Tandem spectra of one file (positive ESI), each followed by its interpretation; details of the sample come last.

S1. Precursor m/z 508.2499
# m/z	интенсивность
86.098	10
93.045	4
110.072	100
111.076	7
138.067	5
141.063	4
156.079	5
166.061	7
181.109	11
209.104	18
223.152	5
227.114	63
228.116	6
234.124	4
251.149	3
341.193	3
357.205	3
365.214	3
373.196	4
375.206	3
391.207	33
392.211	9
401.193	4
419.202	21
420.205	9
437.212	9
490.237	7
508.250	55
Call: Likely formula C22H33N7O7 ([M+H]+, ion C22H34N7O7+). Likely class: Polypeptides. Estimated probability 0.91. RT = 132 s.
Fragment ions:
  508.250 C22H34N7O7+ (precursor)
  490.237 C22H32N7O6+ loss of H2O
  437.212 C19H29N6O6+ loss of C3H5NO
  419.202 C19H27N6O5+ loss of C3H7NO2
  166.061 C7H8N3O2+
  138.067 C6H8N3O+
  110.072 C5H8N3+
  86.098 C5H12N+
Ranked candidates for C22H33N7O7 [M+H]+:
  CCC(C)C(NC(=O)CNC(=O)C1CCC(=O)N1)C(=O)NC(Cc1cnc[nH]1)C(=O)NC(C)C(=O)O (in silico) 0.21
  not listed 0.79

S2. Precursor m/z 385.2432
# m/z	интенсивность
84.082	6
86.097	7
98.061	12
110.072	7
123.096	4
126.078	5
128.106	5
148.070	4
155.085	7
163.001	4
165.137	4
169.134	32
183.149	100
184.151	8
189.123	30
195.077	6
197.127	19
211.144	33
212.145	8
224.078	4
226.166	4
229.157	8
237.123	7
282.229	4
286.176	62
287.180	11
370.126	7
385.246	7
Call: Likely formula C18H32N4O5 ([M+H]+, ion C18H33N4O5+). Likely class: Polypeptides. Estimated probability 0.96. RT = 146 s.
Fragment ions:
  385.246 C18H33N4O5+ (precursor)
  286.176 C13H24N3O4+ loss of C5H9NO
  237.123 C12H17N2O3+
  211.144 C11H19N2O2+
  195.077 C9H11N2O3+
  189.123 C8H17N2O3+
  183.149 C10H19N2O+
  169.134 C9H17N2O+
  165.137 C5H17N4O2+
  155.085 C12H11+
  148.070 C4H10N3O3+
  110.072 C5H8N3+
  98.061 C5H8NO+
  86.097 C5H12N+
  84.082 C5H10N+
Ranked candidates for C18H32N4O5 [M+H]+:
  CC(C)CC(NC(=O)C1CCCN1C(=O)C(N)C(C)C)C(=O)NCC(=O)O (in silico) 0.17
  CCC(C)C(NC(=O)C1CCCN1C(=O)C(N)C(C)C)C(=O)NCC(=O)O (in silico) 0.05
  not listed 0.78

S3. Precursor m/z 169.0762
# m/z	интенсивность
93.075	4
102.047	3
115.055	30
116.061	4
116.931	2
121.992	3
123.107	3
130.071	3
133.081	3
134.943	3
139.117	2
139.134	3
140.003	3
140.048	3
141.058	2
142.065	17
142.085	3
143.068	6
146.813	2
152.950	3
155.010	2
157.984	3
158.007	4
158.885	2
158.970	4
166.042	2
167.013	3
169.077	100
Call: Likely formula C11H8N2 ([M+H]+, ion C11H9N2+). Estimated probability 0.96. RT = 188 s.
Fragment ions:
  169.077 C11H9N2+ (precursor)
  142.065 C10H8N+ loss of HCN
  140.048 C10H6N+ loss of CH3N
  115.055 C9H7+ loss of C2H2N2

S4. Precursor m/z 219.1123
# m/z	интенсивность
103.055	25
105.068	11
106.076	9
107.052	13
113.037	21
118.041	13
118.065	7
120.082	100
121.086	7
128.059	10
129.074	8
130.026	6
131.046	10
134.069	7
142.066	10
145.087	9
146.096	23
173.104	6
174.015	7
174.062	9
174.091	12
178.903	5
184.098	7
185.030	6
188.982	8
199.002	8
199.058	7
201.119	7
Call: Likely formula C12H14N2O2 ([M+H]+, ion C12H15N2O2+). Estimated probability 0.78. RT = 189 s.
Fragment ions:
  174.091 C11H12NO+ loss of CH3NO
  146.096 C10H12N+ loss of C2H3NO2
  142.066 C10H8N+ loss of C2H7NO2
  120.082 C8H10N+ loss of C4H5NO2
  118.065 C8H8N+
  113.037 C9H5+
  105.068 C3H9N2O2+
  103.055 C8H7+

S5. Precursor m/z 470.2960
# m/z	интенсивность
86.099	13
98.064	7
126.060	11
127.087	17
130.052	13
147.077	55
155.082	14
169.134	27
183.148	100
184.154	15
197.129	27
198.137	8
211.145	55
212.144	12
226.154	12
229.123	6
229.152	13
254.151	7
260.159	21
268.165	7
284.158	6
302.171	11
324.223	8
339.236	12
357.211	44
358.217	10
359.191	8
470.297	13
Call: Likely formula C22H39N5O6 ([M+H]+, ion C22H40N5O6+). Likely class: Polypeptides. Estimated probability 0.96. RT = 198 s.
Fragment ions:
  470.297 C22H40N5O6+ (precursor)
  359.191 C15H27N4O6+
  357.211 C16H29N4O5+
  302.171 C13H24N3O5+
  284.158 C8H22N5O6+
  260.159 C11H22N3O4+
  254.151 C12H20N3O3+
  229.123 C15H17O2+
  212.144 C15H18N+
  211.145 C11H19N2O2+
  197.129 C10H17N2O2+
  169.134 C9H17N2O+
  155.082 C7H11N2O2+
  147.077 C5H11N2O3+
  130.052 C5H8NO3+
  127.087 C6H11N2O+
  86.099 C5H12N+

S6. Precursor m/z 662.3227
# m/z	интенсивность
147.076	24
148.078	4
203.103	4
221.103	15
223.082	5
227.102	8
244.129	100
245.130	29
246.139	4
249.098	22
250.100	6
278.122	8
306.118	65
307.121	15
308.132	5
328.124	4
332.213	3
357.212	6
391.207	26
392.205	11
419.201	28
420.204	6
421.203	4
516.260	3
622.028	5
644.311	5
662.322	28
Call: Likely formula C29H43N9O9 ([M+H]+, ion C29H44N9O9+). Likely class: Polypeptides. Estimated probability 0.97. RT = 198 s.
Fragment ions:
  662.322 C29H44N9O9+ (precursor)
  644.311 C29H42N9O8+ loss of H2O
Ranked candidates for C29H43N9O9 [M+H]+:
  CC(C)CC(NC(=O)CNC(=O)C(Cc1cnc[nH]1)NC(=O)C1CCC(=O)N1)C(=O)N1CCCC1C(=O)NC(CCC(N)=O)C(=O)O (in silico) 0.12
  CCC(C)C(NC(=O)CNC(=O)C(Cc1cnc[nH]1)NC(=O)C1CCC(=O)N1)C(=O)N1CCCC1C(=O)NC(CCC(N)=O)C(=O)O (in silico) 0.09
  not listed 0.79

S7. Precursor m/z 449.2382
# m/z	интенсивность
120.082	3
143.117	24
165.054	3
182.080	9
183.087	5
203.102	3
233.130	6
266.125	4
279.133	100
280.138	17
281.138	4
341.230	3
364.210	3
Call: Likely formula C22H32N4O6 ([M+H]+, ion C22H33N4O6+). Likely class: Polypeptides. Estimated probability 0.95. RT = 203 s.
Fragment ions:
  233.130 C13H17N2O2+
  143.117 C7H15N2O+
Ranked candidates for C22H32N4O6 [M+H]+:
  CCC(C)C(NC(=O)CN)C(=O)N1CCCC1C(=O)NC(Cc1ccc(O)cc1)C(=O)O (in silico) 0.17
  CC(N)C(=O)NC(C(=O)N1CCCC1C(=O)NC(Cc1ccc(O)cc1)C(=O)O)C(C)C (in silico) 0.03
  CC(C)CC(NC(=O)CN)C(=O)N1CCCC1C(=O)NC(Cc1ccc(O)cc1)C(=O)O (in silico) 0.03
  not listed 0.77

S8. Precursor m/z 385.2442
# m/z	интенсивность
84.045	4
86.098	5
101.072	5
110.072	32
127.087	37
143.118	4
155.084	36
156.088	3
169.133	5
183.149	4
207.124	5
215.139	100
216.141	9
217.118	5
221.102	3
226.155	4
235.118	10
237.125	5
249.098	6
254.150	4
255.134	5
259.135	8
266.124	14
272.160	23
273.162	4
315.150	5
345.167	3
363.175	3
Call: Likely formula C18H32N4O5 ([M+H]+, ion C18H33N4O5+). Likely class: Polypeptides. Estimated probability 0.97. RT = 205 s.
Fragment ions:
  272.160 C12H22N3O4+
  259.135 C16H19O3+
  255.134 C12H19N2O4+
  237.125 C12H17N2O3+
  226.155 C11H20N3O2+
  217.118 C9H17N2O4+
  215.139 C10H19N2O3+
  169.133 C9H17N2O+
  155.084 C7H11N2O2+
  127.087 C6H11N2O+
  110.072 C5H8N3+
  101.072 C4H9N2O+
  86.098 C5H12N+
Ranked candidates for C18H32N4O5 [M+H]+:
  CC(C)CC(N)C(=O)NCC(=O)N1CCCC1C(=O)NC(C(=O)O)C(C)C (in silico) 0.08
  CCC(C)C(N)C(=O)NCC(=O)N1CCCC1C(=O)NC(C(=O)O)C(C)C (in silico) 0.05
  not listed 0.87

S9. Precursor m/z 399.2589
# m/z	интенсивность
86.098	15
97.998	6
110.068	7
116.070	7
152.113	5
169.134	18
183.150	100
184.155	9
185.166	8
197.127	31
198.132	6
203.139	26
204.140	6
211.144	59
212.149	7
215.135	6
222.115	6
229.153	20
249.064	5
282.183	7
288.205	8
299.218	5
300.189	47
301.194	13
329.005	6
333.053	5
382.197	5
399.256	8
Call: Likely formula C19H34N4O5 ([M+H]+, ion C19H35N4O5+). Likely class: Polypeptides. Estimated probability 0.94. RT = 206 s.
Fragment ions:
  300.189 C14H26N3O4+ loss of C5H9NO
  282.183 C14H24N3O3+
  229.153 C11H21N2O3+
  222.115 C12H16NO3+
  211.144 C11H19N2O2+
  203.139 C9H19N2O3+
  185.166 C10H21N2O+
  183.150 C10H19N2O+
  169.134 C9H17N2O+
  116.070 C5H10NO2+
  86.098 C5H12N+
Ranked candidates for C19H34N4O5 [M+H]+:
  CCC(C)C(NC(=O)C1CCCN1C(=O)C(N)C(C)C)C(=O)NC(C)C(=O)O (in silico) 0.06
  CC(C)CC(NC(=O)C1CCCN1C(=O)C(N)C(C)C)C(=O)NC(C)C(=O)O (in silico) 0.06
  not listed 0.88

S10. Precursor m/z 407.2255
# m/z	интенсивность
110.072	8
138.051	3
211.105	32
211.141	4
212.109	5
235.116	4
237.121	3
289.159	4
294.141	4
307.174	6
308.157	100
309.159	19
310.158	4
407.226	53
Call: Likely formula C18H32N4O5 ([M+Na]+, ion C18H32N4NaO5+). Likely class: Polypeptides. Estimated probability 0.96. RT = 209 s.
Fragment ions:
  407.226 C18H32N4NaO5+ (precursor)
  308.157 C13H23N3NaO4+ loss of C5H9NO
  307.174 C13H24N4NaO3+
  110.072 C5H8N3+
Ranked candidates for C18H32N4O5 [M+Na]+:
  CCC(C)C(N)C(=O)NCC(=O)N1CCCC1C(=O)NC(C(=O)O)C(C)C (in silico) 0.09
  CC(C)CC(N)C(=O)NCC(=O)N1CCCC1C(=O)NC(C(=O)O)C(C)C (in silico) 0.07
  not listed 0.84

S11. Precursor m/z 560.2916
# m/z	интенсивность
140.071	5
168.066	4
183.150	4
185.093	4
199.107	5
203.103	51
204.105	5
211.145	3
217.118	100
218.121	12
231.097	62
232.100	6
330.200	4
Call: Likely formula C24H41N5O10 ([M+H]+, ion C24H42N5O10+). Likely class: Polypeptides. Estimated probability 0.99. RT = 212 s.
Fragment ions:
  217.118 C9H17N2O4+
  203.103 C8H15N2O4+
  199.107 C9H15N2O3+
  168.066 C8H10NO3+
  140.071 C7H10NO2+
Ranked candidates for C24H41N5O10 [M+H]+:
  CCC(C)C(NC(=O)C(CCC(=O)O)NC(=O)C(N)C(C)O)C(=O)N1CCCC1C(=O)NC(C(=O)O)C(C)O (in silico) 0.12
  CC(C)CC(NC(=O)C(CCC(=O)O)NC(=O)C(N)C(C)O)C(=O)N1CCCC1C(=O)NC(C(=O)O)C(C)O (in silico) 0.07
  not listed 0.81

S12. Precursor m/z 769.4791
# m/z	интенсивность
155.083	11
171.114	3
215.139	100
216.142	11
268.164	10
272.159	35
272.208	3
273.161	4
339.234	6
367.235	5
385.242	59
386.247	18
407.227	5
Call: Ion formula C36H65N8O10+; adduct and structure open. Likely class: Polypeptides. Estimated probability 0.99. RT = 214 s.
Fragment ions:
  155.083 C7H11N2O2+

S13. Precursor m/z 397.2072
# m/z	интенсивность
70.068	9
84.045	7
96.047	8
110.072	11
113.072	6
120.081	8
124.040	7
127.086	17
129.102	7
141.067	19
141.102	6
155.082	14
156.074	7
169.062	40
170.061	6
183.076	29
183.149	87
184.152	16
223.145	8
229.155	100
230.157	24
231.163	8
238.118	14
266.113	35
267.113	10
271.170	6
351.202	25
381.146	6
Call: Likely formula C18H28N4O6 ([M+H]+, ion C18H29N4O6+). Likely class: Polypeptides. Estimated probability 0.95. RT = 220 s.
Fragment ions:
  351.202 C17H27N4O4+ loss of CH2O2
  266.113 C12H16N3O4+
  238.118 C11H16N3O3+
  229.155 C11H21N2O3+
  223.145 C12H19N2O2+
  183.149 C10H19N2O+
  183.076 C8H11N2O3+
  170.061 C11H8NO+
  169.062 C7H9N2O3+
  155.082 C7H11N2O2+
  141.102 C7H13N2O+
  141.067 C6H9N2O2+
  129.102 C6H13N2O+
  127.086 C6H11N2O+
  124.040 C6H6NO2+
  120.081 C8H10N+
  113.072 C5H9N2O+
  110.072 C5H8N3+
  84.045 C4H6NO+
Ranked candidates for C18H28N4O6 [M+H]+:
  CCC(C)C(NC(=O)C1CCCN1C(=O)CNC(=O)C1CCC(=O)N1)C(=O)O (in silico) 0.12
  CC(C)CC(NC(=O)C1CCCN1C(=O)CNC(=O)C1CCC(=O)N1)C(=O)O (in silico) 0.06
  not listed 0.82

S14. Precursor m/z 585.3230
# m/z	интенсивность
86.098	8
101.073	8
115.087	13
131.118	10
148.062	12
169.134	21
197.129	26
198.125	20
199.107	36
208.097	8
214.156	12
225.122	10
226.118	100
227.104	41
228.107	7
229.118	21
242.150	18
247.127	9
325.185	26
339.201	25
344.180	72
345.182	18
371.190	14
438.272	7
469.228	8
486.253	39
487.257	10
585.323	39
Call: Likely formula C26H44N6O9 ([M+H]+, ion C26H45N6O9+). Estimated probability 0.98. RT = 226 s.
Fragment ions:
  585.323 C26H45N6O9+ (precursor)
  486.253 C21H36N5O8+ loss of C5H9NO
  469.228 C21H33N4O8+
  247.127 C10H19N2O5+
  242.150 C11H20N3O3+
  226.118 C10H16N3O3+
  214.156 C10H20N3O2+
  208.097 C11H14NO3+
  199.107 C9H15N2O3+
  198.125 C9H16N3O2+
  197.129 C10H17N2O2+
  169.134 C9H17N2O+
  131.118 C6H15N2O+
  115.087 C5H11N2O+
  101.073 C4H9N2O+
  86.098 C5H12N+

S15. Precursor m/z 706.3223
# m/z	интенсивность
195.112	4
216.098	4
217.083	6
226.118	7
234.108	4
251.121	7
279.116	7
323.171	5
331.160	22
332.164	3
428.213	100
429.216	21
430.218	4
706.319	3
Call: Likely formula C32H47N7O9S ([M+H]+, ion C32H48N7O9S+). Likely class: Polypeptides. Estimated probability 0.97. RT = 230 s.
Fragment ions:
  706.319 C32H48N7O9S+ (precursor)
  226.118 C10H16N3O3+
Ranked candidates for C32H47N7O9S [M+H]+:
  CSCCC(N)C(=O)NC(Cc1ccccc1)C(=O)N1CCCC1C(=O)N1CCCC1C(=O)NC(CCC(N)=O)C(=O)NC(CO)C(=O)O (in silico) 0.21
  not listed 0.79

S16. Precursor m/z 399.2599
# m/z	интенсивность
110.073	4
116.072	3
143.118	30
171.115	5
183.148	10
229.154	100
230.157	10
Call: Likely formula C19H34N4O5 ([M+H]+, ion C19H35N4O5+). Estimated probability 0.93. RT = 232 s.
Fragment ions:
  229.154 C11H21N2O3+
  183.148 C10H19N2O+
  171.115 C8H15N2O2+
  143.118 C7H15N2O+

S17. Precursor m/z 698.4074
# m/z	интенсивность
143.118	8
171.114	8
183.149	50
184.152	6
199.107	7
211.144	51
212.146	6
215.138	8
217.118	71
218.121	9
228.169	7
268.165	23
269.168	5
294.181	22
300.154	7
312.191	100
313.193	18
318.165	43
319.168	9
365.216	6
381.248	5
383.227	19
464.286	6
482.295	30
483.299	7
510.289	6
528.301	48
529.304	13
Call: Likely formula C32H55N7O10 ([M+H]+, ion C32H56N7O10+). Likely class: Polypeptides. Estimated probability 0.99. RT = 233 s.
Fragment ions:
  211.144 C11H19N2O2+
  199.107 C9H15N2O3+
  183.149 C10H19N2O+
  171.114 C8H15N2O2+
  143.118 C7H15N2O+

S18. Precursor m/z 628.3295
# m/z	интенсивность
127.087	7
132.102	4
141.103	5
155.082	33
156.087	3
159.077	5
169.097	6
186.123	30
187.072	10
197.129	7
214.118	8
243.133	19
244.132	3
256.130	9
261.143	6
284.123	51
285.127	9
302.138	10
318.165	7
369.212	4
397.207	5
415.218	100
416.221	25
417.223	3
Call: Likely formula C27H45N7O10 ([M+H]+, ion C27H46N7O10+). Estimated probability 0.99. RT = 234 s.
Fragment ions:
  261.143 C11H21N2O5+
  197.129 C10H17N2O2+
  186.123 C8H16N3O2+
  159.077 C6H11N2O3+
  155.082 C7H11N2O2+
  141.103 C7H13N2O+
  127.087 C6H11N2O+
Ranked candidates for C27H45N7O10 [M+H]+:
  CCC(C)C(NC(=O)C(CCC(=O)O)NC(=O)CNC(=O)C1CCCN1C(=O)C(NC(=O)C(N)CC(N)=O)C(C)C)C(=O)O (in silico) 0.08
  CC(C)CC(NC(=O)C(CCC(=O)O)NC(=O)CNC(=O)C1CCCN1C(=O)C(NC(=O)C(N)CC(N)=O)C(C)C)C(=O)O (in silico) 0.03
  not listed 0.89

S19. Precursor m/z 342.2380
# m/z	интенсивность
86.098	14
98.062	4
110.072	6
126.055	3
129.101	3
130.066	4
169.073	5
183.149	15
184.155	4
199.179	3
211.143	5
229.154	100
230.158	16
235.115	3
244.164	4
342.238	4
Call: [M+H]+ of C17H31N3O4: diprotin A, CCC(C)C(N)C(=O)N1CCCC1C(=O)NC(C(=O)O)C(C)CC, or an isomer much like it. Likely class: Carboxylic acids and derivatives. Estimated probability 0.92. RT = 237 s.
Fragment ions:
  342.238 C17H32N3O4+ (precursor)
  244.164 C11H22N3O3+ loss of C6H10O
  229.154 C11H21N2O3+
  211.143 C11H19N2O2+
  183.149 C10H19N2O+
  130.066 C9H8N+
  110.072 C5H8N3+
  98.062 C5H8NO+
  86.098 C5H12N+
Ranked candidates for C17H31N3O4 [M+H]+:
  diprotin A, CCC(C)C(N)C(=O)N1CCCC1C(=O)NC(C(=O)O)C(C)CC 0.19
  Leu-Pro-Ile, CCC(C)C(NC(=O)C1CCCN1C(=O)C(N)CC(C)C)C(=O)O 0.07
  Ile-Pro-Leu, CCC(C)C(N)C(=O)N1CCCC1C(=O)NC(CC(C)C)C(=O)O 0.06
  Leu-Pro-Leu, CC(C)CC(N)C(=O)N1CCCC1C(=O)NC(CC(C)C)C(=O)O 0.05
  not listed 0.63

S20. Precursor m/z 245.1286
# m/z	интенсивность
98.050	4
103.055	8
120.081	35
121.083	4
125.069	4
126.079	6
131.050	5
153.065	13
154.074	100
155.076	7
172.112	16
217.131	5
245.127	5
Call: Ion formula C14H17N2O2+; adduct and structure open. Likely class: Carboxylic acids and derivatives. Estimated probability 1.00. RT = 240 s.
Fragment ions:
  245.127 C14H17N2O2+ (precursor)
  172.112 C12H14N+ loss of C2H3NO2
  153.065 C7H9N2O2+ loss of C7H8
  131.050 C9H7O+
  120.081 C8H10N+
  103.055 C8H7+

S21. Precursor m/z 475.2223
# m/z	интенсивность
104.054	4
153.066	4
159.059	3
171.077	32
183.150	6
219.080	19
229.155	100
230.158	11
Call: Ion formula C20H35N4O7S+; adduct and structure open. Estimated probability 1.00. RT = 243 s.
Fragment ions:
  229.155 C11H21N2O3+
  183.150 C10H19N2O+
  171.077 C7H11N2O3+
  153.066 C7H9N2O2+
  104.054 C4H10NS+

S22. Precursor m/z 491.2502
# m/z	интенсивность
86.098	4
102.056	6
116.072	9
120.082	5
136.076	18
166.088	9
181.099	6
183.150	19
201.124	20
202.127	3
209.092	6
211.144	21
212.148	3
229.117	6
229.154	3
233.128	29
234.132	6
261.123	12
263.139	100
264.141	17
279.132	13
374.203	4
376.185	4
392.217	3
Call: Likely formula C24H34N4O7 ([M+H]+, ion C24H35N4O7+). Likely class: Carboxylic acids and derivatives. Estimated probability 0.96. RT = 246 s.
Fragment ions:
  376.185 C19H26N3O5+
  233.128 C13H17N2O2+
  211.144 C11H19N2O2+
  209.092 C10H13N2O3+
  201.124 C9H17N2O3+
  183.150 C10H19N2O+
  181.099 C9H13N2O2+
  166.088 C9H12NO2+
  136.076 C8H10NO+
  120.082 C8H10N+
  116.072 C5H10NO2+
  102.056 C4H8NO2+
Ranked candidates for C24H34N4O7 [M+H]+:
  CCC(C)C(NC(=O)C(N)CC(=O)O)C(=O)N1CCCC1C(=O)NC(Cc1ccccc1)C(=O)O 0.14
  CC(C)C(NC(=O)C(N)CCC(=O)O)C(=O)N1CCCC1C(=O)NC(Cc1ccccc1)C(=O)O (in silico) 0.12
  not listed 0.74

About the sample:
Instrument: maxis
Preparation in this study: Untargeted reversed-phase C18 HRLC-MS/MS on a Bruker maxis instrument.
This injection: medium: CA-MHB; run type: medium control
Dataset: UCSD U01 iARM Preliminary Metabolomics Untargeted RP-C18
Tags: UCSD U01
